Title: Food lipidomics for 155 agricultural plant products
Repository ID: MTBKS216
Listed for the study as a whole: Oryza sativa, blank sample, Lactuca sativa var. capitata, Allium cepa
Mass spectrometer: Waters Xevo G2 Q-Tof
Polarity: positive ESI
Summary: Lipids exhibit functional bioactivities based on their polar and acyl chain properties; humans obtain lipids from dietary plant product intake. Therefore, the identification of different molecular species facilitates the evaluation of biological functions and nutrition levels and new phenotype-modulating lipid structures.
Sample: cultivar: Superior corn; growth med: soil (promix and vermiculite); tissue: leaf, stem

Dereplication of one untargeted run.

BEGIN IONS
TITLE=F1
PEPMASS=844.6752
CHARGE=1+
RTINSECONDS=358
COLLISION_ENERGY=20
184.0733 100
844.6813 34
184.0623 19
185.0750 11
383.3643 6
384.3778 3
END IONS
phosphatidylcholine; PC 40:1; C48H94NO8P; [M+H]+. Only the total of carbons and double bonds is known.
Assigned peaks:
- 184.0733 = C5H15NO4P+
- 844.6813 = C48H95NO8P+ (precursor)

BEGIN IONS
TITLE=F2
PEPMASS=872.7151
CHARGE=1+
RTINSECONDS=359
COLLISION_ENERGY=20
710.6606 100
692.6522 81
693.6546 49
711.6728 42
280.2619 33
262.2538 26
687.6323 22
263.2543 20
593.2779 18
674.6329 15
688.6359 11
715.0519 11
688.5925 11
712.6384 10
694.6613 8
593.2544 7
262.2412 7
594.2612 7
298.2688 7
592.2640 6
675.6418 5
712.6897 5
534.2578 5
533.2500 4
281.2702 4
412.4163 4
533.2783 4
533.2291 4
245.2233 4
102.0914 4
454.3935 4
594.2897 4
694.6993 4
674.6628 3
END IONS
Ion C50H98NO10+, likely [M+H]+ of C50H97NO10; structure open. Likely class: Sphingolipids.
Assigned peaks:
- 102.0914 = C5H12NO+
- 262.2538 = C18H32N+
- 280.2619 = C18H34NO+
- 412.4163 = C26H54NO2+
- 674.6329 = C40H84NO6+ (C10H14O4 lost)
- 675.6418 = C48H83O+ (C2H15NO9 lost)
- 688.6359 = C45H84O4+•
- 692.6522 = C44H86NO4+ (C6H12O6 lost)
- 693.6546 = C48H85O2+ (C2H13NO8 lost)
- 710.6606 = C48H86O3+•
- 712.6384 = C47H84O4+•

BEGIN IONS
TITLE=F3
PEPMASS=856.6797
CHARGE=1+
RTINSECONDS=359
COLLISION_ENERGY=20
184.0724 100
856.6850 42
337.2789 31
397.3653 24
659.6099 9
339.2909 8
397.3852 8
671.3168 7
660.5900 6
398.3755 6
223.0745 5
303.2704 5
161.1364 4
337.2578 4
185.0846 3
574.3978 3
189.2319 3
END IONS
Precursor ion composition C49H95NO8P+; no structure assigned.
Assigned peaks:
- 184.0724 = C5H15NO4P+
- 223.0745 = C15H11O2+
- 339.2909 = C21H39O3+
- 397.3653 = C25H49O3+
- 397.3852 = C29H49+
- 856.6850 = C49H95NO8P+ (precursor)
